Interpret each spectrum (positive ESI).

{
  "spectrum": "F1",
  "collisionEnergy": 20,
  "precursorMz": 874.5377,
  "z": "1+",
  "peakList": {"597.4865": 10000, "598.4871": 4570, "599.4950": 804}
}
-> Level 3: PI 36:5 | C45H77O13P | [M+NH4]+. Elutes at 3.5 min.

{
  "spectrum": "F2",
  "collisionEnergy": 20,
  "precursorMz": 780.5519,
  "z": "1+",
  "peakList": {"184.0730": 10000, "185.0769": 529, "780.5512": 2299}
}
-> Likely formula C44H78NO8P ([M+H]+, ion C44H79NO8P+). Class: Glycerophospholipids. Estimated probability 0.99. Elutes at 3.9 min.
Peaks: 780.5512: precursor; 184.0730: C5H15NO4P+

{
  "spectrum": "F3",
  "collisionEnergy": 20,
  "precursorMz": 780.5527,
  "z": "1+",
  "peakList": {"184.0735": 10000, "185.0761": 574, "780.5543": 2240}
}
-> Likely formula C44H78NO8P ([M+H]+, ion C44H79NO8P+). Class: Glycerophospholipids. Estimated probability 0.99. Elutes at 3.9 min.
Peaks: 780.5543: precursor; 184.0735: C5H15NO4P+

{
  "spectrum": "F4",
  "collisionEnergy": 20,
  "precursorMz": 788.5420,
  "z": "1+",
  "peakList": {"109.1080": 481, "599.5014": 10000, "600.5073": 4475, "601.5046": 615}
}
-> [M+NH4]+ of PG 36:4, C42H75O10P (rule-based lipid annotation). Elutes at 3.8 min.
Peaks: 599.5014: C39H67O4+

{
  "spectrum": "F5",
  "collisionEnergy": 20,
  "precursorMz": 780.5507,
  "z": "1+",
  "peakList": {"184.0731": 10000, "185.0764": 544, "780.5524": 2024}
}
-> Likely formula C44H78NO8P ([M+H]+, ion C44H79NO8P+). Class: Glycerophospholipids. Estimated probability 0.99. Elutes at 3.8 min.
Peaks: 780.5524: precursor; 184.0731: C5H15NO4P+

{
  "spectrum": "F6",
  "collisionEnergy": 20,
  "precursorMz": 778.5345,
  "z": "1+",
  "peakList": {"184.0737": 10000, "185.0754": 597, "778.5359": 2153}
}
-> Likely formula C44H76NO8P ([M+H]+, ion C44H77NO8P+). Class: Glycerophospholipids. Estimated probability 0.96. Elutes at 3.6 min.
Peaks: 778.5359: precursor; 184.0737: C5H15NO4P+

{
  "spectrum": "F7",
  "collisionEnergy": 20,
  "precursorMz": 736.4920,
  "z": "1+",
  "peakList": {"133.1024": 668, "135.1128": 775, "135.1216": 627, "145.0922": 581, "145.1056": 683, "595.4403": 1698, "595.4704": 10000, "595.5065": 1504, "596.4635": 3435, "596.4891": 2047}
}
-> PE 36:6, C41H70NO8P, [M+H]+; phosphatidylethanolamine by its class-specific fragments. Elutes at 3.7 min.
Peaks: 595.5065: C40H67O3+

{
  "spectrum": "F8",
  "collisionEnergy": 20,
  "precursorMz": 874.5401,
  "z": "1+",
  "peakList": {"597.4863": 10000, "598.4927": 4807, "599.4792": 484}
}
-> The ion is C45H81NO13P+. Class: Glycerophospholipids. Estimated probability 1.00. Elutes at 3.5 min.
Peaks: 598.4927: C35H69NO4P+

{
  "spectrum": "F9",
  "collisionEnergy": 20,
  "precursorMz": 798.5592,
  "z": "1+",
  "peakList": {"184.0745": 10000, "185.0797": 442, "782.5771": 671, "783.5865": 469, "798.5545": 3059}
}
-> Likely formula C44H80NO9P ([M+H]+, ion C44H81NO9P+). Class: Glycerophospholipids. Estimated probability 0.92. Elutes at 3.4 min.

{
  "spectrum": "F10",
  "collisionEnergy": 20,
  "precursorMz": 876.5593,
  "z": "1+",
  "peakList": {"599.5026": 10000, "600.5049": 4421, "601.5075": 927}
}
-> Lipid: PI 36:4 (C45H79O13P, [M+NH4]+). Elutes at 3.7 min.
Peaks: 599.5026: C39H67O4+

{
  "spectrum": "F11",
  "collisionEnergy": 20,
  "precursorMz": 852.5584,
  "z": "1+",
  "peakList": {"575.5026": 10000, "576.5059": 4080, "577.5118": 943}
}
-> phosphatidylinositol; PI 34:2; C43H79O13P; [M+NH4]+. Elutes at 3.9 min.
Peaks: 575.5026: C37H67O4+

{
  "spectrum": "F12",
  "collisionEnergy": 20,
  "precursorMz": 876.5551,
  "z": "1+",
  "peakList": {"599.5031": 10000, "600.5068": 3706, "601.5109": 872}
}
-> PI 36:4, C45H79O13P, [M+NH4]+; phosphatidylinositol by its class-specific fragments. Elutes at 3.7 min.
Peaks: 599.5031: C39H67O4+

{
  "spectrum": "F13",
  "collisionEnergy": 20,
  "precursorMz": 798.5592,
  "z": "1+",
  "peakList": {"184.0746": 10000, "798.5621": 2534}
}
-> Likely formula C44H80NO9P ([M+H]+, ion C44H81NO9P+). Class: Glycerophospholipids. Estimated probability 0.92. Elutes at 3.4 min.
Peaks: 798.5621: precursor; 184.0746: C12H10NO+

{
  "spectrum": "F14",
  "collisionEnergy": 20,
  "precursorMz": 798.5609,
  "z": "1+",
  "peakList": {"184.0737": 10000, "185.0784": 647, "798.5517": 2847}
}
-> Likely formula C44H80NO9P ([M+H]+, ion C44H81NO9P+). Class: Glycerophospholipids. Estimated probability 0.92. Elutes at 3.4 min.
Peaks: 184.0737: C5H15NO4P+

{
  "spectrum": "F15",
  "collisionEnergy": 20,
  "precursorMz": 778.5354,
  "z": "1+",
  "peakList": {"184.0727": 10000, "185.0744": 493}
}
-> Fragments are those of a phosphatidylcholine. Mass fits PC 36:6, C44H76NO8P, as [M+H]+. Elutes at 3.7 min.
Peaks: 184.0727: C5H15NO4P+

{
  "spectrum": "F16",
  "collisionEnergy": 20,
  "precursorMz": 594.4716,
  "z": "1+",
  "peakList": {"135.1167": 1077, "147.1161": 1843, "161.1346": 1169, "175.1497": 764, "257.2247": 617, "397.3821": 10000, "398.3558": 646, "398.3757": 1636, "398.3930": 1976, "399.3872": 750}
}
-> [M+NH4]+ of C35H60O6. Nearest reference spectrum Daucosterol, CCC(CCC(C)C1CCC2C3CC=C4CC(OC5OC(CO)C(O)C(O)C5O)CCC4(C)C3CCC12C)C(C)C; the fit is partial, so an isomer is as likely. Class: Lipids and lipid-like molecules > Steroids and steroid derivatives. Elutes at 3.5 min.
Peaks: 398.3930: C29H50+•; 397.3821: C29H49+; 135.1167: C10H15+

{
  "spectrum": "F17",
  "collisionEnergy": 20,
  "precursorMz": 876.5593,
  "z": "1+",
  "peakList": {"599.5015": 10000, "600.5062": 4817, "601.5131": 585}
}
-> Level 3: PI 36:4 | C45H79O13P | [M+NH4]+. Elutes at 3.7 min.
Peaks: 599.5015: C39H67O4+

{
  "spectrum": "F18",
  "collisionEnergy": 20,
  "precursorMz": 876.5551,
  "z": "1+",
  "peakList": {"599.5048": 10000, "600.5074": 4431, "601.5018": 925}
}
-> PI 36:4, C45H79O13P, [M+NH4]+; phosphatidylinositol by its class-specific fragments. Elutes at 3.7 min.
Peaks: 599.5048: C39H67O4+

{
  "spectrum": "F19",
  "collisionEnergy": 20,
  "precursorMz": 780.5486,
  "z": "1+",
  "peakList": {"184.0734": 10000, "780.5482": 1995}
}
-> Likely formula C44H78NO8P ([M+H]+, ion C44H79NO8P+). Class: Glycerophospholipids. Estimated probability 1.00. Elutes at 3.8 min.
Peaks: 780.5482: precursor; 184.0734: C5H15NO4P+

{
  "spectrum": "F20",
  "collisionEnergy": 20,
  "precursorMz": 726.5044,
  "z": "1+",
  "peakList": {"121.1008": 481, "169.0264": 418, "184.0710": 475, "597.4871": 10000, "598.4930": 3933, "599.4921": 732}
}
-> The ion is C40H73NO8P+. Class: Glycerophospholipids. Estimated probability 0.98. Elutes at 3.7 min.
Peaks: 169.0264: C4H10O5P+; 121.1008: C9H13+

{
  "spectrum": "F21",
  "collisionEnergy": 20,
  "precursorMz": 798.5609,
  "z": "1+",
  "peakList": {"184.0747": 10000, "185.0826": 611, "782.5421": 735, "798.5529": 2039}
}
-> Likely formula C44H80NO9P ([M+H]+, ion C44H81NO9P+). Class: Glycerophospholipids. Estimated probability 0.91. Elutes at 3.4 min.
Peaks: 184.0747: C12H10NO+

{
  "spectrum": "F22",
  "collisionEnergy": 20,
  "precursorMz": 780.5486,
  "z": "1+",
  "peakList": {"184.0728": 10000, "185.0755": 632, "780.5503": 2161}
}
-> Likely formula C44H78NO8P ([M+H]+, ion C44H79NO8P+). Class: Glycerophospholipids. Estimated probability 0.99. Elutes at 3.8 min.
Peaks: 780.5503: precursor; 184.0728: C5H15NO4P+

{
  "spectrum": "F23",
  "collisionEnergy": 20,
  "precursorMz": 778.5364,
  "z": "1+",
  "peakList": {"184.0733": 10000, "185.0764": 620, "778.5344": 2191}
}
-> Likely formula C44H76NO8P ([M+H]+, ion C44H77NO8P+). Class: Glycerophospholipids. Estimated probability 0.96. Elutes at 3.7 min.
Peaks: 778.5344: precursor; 184.0733: C5H15NO4P+

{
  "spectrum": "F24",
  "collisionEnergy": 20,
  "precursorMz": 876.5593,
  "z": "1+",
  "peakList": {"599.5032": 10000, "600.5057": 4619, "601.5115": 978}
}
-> Fragments are those of a phosphatidylinositol. Mass fits PI 36:4, C45H79O13P, as [M+NH4]+. Elutes at 3.7 min.
Peaks: 599.5032: C39H67O4+

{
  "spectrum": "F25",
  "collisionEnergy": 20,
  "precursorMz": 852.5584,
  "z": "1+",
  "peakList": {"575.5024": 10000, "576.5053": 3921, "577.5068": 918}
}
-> Fragments are those of a phosphatidylinositol. Mass fits PI 34:2, C43H79O13P, as [M+NH4]+. Elutes at 3.9 min.
Peaks: 575.5024: C37H67O4+

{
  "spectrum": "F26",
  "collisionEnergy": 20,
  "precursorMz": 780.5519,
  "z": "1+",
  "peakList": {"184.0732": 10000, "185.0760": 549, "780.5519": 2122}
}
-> Likely formula C44H78NO8P ([M+H]+, ion C44H79NO8P+). Class: Glycerophospholipids. Estimated probability 0.99. Elutes at 3.9 min.
Peaks: 780.5519: precursor; 184.0732: C5H15NO4P+

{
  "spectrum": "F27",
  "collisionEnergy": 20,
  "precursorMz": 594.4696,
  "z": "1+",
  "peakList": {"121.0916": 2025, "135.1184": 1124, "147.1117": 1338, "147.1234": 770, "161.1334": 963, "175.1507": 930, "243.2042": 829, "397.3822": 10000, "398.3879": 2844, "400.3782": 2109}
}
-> The ion is C35H64NO6+. Class: Steroids and steroid derivatives. Estimated probability 0.98. Elutes at 3.5 min.
Peaks: 400.3782: C24H50NO3+; 397.3822: C29H49+; 161.1334: C12H17+

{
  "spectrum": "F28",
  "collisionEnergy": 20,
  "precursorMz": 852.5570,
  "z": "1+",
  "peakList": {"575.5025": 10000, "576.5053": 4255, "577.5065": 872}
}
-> Lipid: PI 34:2 (C43H79O13P, [M+NH4]+). Elutes at 3.8 min.
Peaks: 575.5025: C37H67O4+

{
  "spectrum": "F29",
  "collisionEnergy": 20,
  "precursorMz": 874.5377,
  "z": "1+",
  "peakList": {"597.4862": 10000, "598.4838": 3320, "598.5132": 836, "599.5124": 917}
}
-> The ion is C45H81NO13P+. Class: Glycerophospholipids. Estimated probability 1.00. Elutes at 3.5 min.

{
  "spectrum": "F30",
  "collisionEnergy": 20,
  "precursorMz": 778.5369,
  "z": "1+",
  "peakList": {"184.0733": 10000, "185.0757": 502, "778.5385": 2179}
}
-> Likely formula C44H76NO8P ([M+H]+, ion C44H77NO8P+). Class: Glycerophospholipids. Estimated probability 0.96. Elutes at 3.7 min.
Peaks: 778.5385: precursor; 184.0733: C5H15NO4P+

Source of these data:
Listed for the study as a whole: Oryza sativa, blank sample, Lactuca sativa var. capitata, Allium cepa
Acquired on: Waters Xevo G2 Q-Tof
Run details: tissue: seed; organism: Glycine max; cultivar: Enrei
Data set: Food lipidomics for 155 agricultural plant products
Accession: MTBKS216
